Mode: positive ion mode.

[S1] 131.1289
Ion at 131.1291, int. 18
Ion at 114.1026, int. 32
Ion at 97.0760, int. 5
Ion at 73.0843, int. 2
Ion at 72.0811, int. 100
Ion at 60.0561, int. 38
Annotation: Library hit: Agmatine; C5H14N4; [M+H]+; C(CCCN)NC(=N)N. No standard was run, so an isomer is possible. (Organonitrogen compounds). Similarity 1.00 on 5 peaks. Retention time: 15 s.
Peaks: 72.0811: C4H10N+ (piece *CCCCN) | 114.1026: C5H12N3+ loss of NH3 | 131.1291: C5H15N4+ (precursor)

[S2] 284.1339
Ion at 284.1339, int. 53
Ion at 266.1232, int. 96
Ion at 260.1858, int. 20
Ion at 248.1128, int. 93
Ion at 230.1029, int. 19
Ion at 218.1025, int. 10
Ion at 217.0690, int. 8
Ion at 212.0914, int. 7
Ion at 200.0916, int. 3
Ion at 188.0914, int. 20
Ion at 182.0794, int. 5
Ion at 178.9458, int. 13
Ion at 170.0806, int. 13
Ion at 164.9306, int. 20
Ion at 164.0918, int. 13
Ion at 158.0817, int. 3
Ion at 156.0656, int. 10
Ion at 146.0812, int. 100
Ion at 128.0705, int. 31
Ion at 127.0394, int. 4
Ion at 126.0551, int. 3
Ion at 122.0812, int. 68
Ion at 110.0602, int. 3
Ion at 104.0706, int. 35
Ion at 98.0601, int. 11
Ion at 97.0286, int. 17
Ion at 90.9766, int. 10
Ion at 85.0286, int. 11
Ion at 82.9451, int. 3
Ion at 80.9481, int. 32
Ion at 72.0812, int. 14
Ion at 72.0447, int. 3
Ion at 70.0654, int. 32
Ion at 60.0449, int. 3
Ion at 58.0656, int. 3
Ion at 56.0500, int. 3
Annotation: C10H21NO8, [M+H]+: O=CC(NCC(O)C(O)CO)C(O)C(O)C(O)CO or an isomer (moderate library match). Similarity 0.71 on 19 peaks. Retention time: 17 s.
Peaks: 85.0286: C4H5O2+ loss of C6H17NO6 | 97.0286: C5H5O2+ loss of C5H17NO6 | 98.0601: C5H8NO+ loss of C5H14O7 | 104.0706: C4H10NO2+ loss of C6H12O6 | 110.0602: C6H8NO+ loss of C4H14O7 | 122.0812: C4H12NO3+ loss of C6H10O5 | 126.0551: C6H8NO2+ loss of C4H14O6 | 127.0394: C6H7O3+ loss of C4H15NO5 | 128.0705: C6H10NO2+ loss of C4H12O6 | 146.0812: C6H12NO3+ loss of C4H10O5 | 156.0656: C7H10NO3+ loss of C3H12O5 | 158.0817: C7H12NO3+ loss of C3H10O5 | 164.0918: C6H14NO4+ loss of C4H8O4 | 170.0806: C8H12NO3+ loss of C2H10O5 | 188.0914: C8H14NO4+ loss of C2H8O4 | 200.0916: C9H14NO4+ loss of CH8O4 | 212.0914: C10H14NO4+ loss of H8O4 | 218.1025: C9H16NO5+ loss of CH6O3 | 230.1029: C10H16NO5+ loss of 3 H2O | 248.1128: C10H18NO6+ loss of 2 H2O | 266.1232: C10H20NO7+ loss of H2O | 284.1339: C10H22NO8+ (precursor)

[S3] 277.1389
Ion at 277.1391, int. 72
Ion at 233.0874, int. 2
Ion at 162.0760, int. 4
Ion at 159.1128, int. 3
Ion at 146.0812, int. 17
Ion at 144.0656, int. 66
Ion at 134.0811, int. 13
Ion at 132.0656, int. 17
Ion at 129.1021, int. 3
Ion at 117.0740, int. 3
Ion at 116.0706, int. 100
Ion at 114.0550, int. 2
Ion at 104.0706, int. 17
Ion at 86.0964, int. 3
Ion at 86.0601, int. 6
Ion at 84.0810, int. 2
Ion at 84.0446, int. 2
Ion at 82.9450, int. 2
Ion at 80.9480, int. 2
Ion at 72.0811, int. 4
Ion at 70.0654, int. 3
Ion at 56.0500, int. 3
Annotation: Composition C11H21N2O6+; not identified further. Class: Carboxylic acids and derivatives. (p = 0.96). Retention time: 22 s.
Peaks: 86.0601: C4H8NO+ loss of C7H13NO5 | 104.0706: C4H10NO2+ loss of C7H11NO4 | 116.0706: C5H10NO2+ loss of C6H11NO4 | 132.0656: C5H10NO3+ loss of C6H11NO3 | 134.0811: C5H12NO3+ loss of C6H9NO3 | 144.0656: C6H10NO3+ loss of C5H11NO3 | 146.0812: C6H12NO3+ loss of C5H9NO3 | 277.1391: C11H21N2O6+ (precursor)

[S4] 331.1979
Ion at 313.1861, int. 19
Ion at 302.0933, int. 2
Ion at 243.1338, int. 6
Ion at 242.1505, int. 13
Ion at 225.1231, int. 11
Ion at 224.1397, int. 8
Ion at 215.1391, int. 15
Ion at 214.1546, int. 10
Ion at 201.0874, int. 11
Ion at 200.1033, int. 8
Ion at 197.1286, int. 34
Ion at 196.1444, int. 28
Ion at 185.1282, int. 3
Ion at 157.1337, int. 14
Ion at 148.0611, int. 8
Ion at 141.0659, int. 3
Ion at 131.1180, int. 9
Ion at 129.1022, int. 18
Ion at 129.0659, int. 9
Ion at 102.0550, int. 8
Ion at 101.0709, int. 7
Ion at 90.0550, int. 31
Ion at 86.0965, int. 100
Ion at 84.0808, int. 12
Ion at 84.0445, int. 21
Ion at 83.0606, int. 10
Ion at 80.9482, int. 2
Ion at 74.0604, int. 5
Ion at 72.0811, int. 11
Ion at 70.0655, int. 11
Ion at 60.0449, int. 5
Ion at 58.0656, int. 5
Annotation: Ion C14H27N4O5+, likely [M+H]+ of C14H26N4O5; structure open. (p = 0.97). Retention time: 32 s.
Peaks: 58.0656: C3H8N+ | 60.0449: C2H6NO+ | 70.0655: C4H8N+ | 72.0811: C4H10N+ | 74.0604: C3H8NO+ | 83.0606: C4H7N2+ | 84.0445: C4H6NO+ | 84.0808: C5H10N+ | 86.0965: C5H12N+ | 90.0550: C3H8NO2+ | 101.0709: C4H9N2O+ | 102.0550: C4H8NO2+ | 129.0659: C5H9N2O2+ | 129.1022: C6H13N2O+ | 131.1180: C6H15N2O+ | 148.0611: C5H10NO4+ loss of C9H17N3O | 157.1337: C8H17N2O+ loss of C6H10N2O4 | 196.1444: C10H18N3O+ loss of C4H9NO4 | 197.1286: C10H17N2O2+ loss of C4H10N2O3 | 200.1033: C8H14N3O3+ loss of C6H13NO2 | 201.0874: C8H13N2O4+ loss of C6H14N2O | 214.1546: C10H20N3O2+ loss of C4H7NO3 | 215.1391: C10H19N2O3+ loss of C4H8N2O2 | 224.1397: C11H18N3O2+ loss of C3H9NO3 | 225.1231: C11H17N2O3+ loss of C3H10N2O2 | 242.1505: C11H20N3O3+ loss of C3H7NO2 | 243.1338: C11H19N2O4+ loss of C3H8N2O | 313.1861: C14H25N4O4+ loss of H2O
Structure candidates for C14H26N4O5 [M+H]+, most likely first: Gln-Leu-Ala, CC(C)CC(NC(=O)C(N)CCC(N)=O)C(=O)NC(C)C(=O)O (0.12) | Gln-Ile-Ala, CCC(C)C(NC(=O)C(N)CCC(N)=O)C(=O)NC(C)C(=O)O (0.05) | none of these (0.83)

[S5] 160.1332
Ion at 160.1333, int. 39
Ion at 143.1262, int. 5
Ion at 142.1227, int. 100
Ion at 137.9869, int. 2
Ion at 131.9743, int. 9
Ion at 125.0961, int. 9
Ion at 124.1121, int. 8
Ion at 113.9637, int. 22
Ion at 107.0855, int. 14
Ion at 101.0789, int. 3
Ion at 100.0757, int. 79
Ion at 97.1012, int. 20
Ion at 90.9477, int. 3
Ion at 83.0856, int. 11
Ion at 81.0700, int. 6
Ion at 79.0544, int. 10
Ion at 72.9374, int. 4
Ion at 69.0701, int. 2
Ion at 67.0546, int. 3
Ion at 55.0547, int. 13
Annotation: [M+H]+ of C8H17NO2. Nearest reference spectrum 8-aminooctanoic acid, NCCCCCCCC(=O)O; the fit is partial, so an isomer is as likely. (Lipids and lipid-like molecules > Fatty Acyls). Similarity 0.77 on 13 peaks. Retention time: 34 s.
Peaks: 55.0547: C4H7+ loss of C4H11NO2 | 67.0546: C5H7+ loss of C3H11NO2 | 69.0701: C5H9+ loss of C3H9NO2 | 79.0544: C6H7+ loss of C2H11NO2 | 81.0700: C6H9+ loss of C2H9NO2 | 83.0856: C6H11+ loss of C2H7NO2 | 97.1012: C7H13+ loss of CH5NO2 | 107.0855: C8H11+ loss of 2 H2O + NH3 | 124.1121: C8H14N+ loss of 2 H2O | 125.0961: C8H13O+ loss of H2O + NH3 | 142.1227: C8H16NO+ loss of H2O | 160.1333: C8H18NO2+ (precursor)

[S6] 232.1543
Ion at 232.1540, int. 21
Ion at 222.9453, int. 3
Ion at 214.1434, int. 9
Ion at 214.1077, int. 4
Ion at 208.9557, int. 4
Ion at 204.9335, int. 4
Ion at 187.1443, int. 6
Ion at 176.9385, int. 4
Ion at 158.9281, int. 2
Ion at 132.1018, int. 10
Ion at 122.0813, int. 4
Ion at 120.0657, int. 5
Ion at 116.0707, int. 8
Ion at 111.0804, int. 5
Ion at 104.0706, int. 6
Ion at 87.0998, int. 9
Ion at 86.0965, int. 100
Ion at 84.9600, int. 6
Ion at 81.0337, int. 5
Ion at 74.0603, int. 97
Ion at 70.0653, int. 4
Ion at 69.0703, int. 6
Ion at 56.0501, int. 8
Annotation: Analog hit: Thr-Ile | CCC(C)C(NC(=O)C(N)C(C)O)C(=O)O | [M+H]+ | delta -0.9952 | +CH -N. That gives C11H21NO4 ([M+H]+). The scaffold is a hypothesis. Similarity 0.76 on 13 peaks. Retention time: 36 s.
Peaks: 56.0501: C3H6N+ loss of C8H16O4 | 69.0703: C5H9+ loss of C6H13NO4 | 70.0653: C4H8N+ loss of C7H14O4 | 74.0603: C3H8NO+ loss of C8H14O3 | 81.0337: C5H5O+ loss of C6H17NO3 | 86.0965: C5H12N+ loss of C6H10O4 | 120.0657: C4H10NO3+ loss of C7H12O | 132.1018: C6H14NO2+ loss of C5H8O2 | 214.1434: C11H20NO3+ loss of H2O | 232.1540: C11H22NO4+ (precursor)

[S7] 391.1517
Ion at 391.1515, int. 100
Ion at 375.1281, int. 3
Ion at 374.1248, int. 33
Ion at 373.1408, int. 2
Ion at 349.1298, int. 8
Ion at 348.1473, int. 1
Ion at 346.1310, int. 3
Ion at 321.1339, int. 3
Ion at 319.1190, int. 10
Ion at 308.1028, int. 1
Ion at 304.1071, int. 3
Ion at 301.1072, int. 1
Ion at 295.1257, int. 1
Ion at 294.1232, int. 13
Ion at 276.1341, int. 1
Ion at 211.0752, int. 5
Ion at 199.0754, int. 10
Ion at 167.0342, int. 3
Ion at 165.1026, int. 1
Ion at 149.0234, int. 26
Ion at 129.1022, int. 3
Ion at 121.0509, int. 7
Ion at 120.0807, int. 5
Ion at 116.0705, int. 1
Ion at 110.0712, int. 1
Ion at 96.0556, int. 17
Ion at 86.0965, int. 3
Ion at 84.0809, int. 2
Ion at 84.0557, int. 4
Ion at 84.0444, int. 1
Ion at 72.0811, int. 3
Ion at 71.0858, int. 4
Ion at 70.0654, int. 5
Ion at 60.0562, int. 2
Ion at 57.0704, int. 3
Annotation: Ion C20H19N6O3+, likely [M+H]+ of C20H18N6O3; structure open. (p = 0.91). Retention time: 92 s.
Peaks: 57.0704: C4H9+ | 70.0654: C4H8N+ | 71.0858: C5H11+ | 72.0811: C4H10N+ | 84.0557: C3H6N3+ | 84.0809: C5H10N+ | 96.0556: C4H6N3+ | 120.0807: C8H10N+ | 121.0509: C5H5N4+ | 149.0234: C8H5O3+ | 199.0754: C13H11O2+ loss of C7H8N6O | 211.0752: C14H11O2+ loss of C6H8N6O | 294.1232: C17H16N3O2+ loss of C3H3N3O | 304.1071: C18H14N3O2+ loss of C2H5N3O | 319.1190: C18H15N4O2+ loss of C2H4N2O | 321.1339: C18H17N4O2+ loss of C2H2N2O | 346.1310: C19H16N5O2+ loss of CH3NO | 349.1298: C19H17N4O3+ loss of CH2N2 | 373.1408: C20H17N6O2+ loss of H2O | 374.1248: C20H16N5O3+ loss of NH3 | 391.1515: C20H19N6O3+ (precursor)

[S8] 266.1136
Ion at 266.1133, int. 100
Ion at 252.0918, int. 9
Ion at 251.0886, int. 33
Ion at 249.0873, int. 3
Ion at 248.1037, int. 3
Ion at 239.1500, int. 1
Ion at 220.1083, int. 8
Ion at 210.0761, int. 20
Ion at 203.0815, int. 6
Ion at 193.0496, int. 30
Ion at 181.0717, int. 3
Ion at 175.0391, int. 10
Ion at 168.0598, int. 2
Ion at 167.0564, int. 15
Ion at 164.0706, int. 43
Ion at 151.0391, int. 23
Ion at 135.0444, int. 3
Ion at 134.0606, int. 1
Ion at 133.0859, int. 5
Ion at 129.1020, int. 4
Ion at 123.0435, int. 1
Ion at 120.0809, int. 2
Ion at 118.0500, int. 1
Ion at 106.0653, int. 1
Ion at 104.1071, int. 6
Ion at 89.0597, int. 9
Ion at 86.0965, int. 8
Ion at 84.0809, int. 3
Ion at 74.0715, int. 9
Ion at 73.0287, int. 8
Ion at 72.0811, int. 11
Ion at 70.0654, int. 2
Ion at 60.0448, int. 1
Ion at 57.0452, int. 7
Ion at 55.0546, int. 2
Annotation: Ion C12H16N3O4+, likely [M+H]+ of C12H15N3O4; structure open. Class: Carboxylic acids and derivatives. (p = 0.96). Retention time: 96 s.
Peaks: 57.0452: C2H5N2+ | 70.0654: C4H8N+ loss of C8H8N2O4 | 72.0811: C4H10N+ loss of C8H6N2O4 | 73.0287: C3H5O2+ loss of C9H11N3O2 | 84.0809: C5H10N+ loss of C7H6N2O4 | 86.0965: C5H12N+ loss of C7H4N2O4 | 89.0597: C4H9O2+ loss of C8H7N3O2 | 120.0809: C8H10N+ loss of C4H6N2O4 | 129.1020: C6H13N2O+ loss of C6H3NO3 | 133.0859: C6H13O3+ loss of C6H3N3O | 135.0444: C8H7O2+ loss of C4H9N3O2 | 151.0391: C8H7O3+ loss of C4H9N3O | 164.0706: C9H10NO2+ loss of C3H6N2O2 | 175.0391: C10H7O3+ loss of C2H9N3O | 193.0496: C10H9O4+ loss of C2H7N3 | 203.0815: C11H11N2O2+ loss of CH5NO2 | 210.0761: C10H12NO4+ loss of C2H4N2 | 220.1083: C11H14N3O2+ loss of CH2O2 | 248.1037: C12H14N3O3+ loss of H2O | 249.0873: C12H13N2O4+ loss of NH3 | 266.1133: C12H16N3O4+ (precursor)

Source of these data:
Source given for the study: environmental samples
Instrument: Q Exactive
Preparation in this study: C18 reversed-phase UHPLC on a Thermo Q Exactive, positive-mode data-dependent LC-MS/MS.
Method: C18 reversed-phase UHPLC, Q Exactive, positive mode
Dataset: EMP 500 Metabolomics
Repository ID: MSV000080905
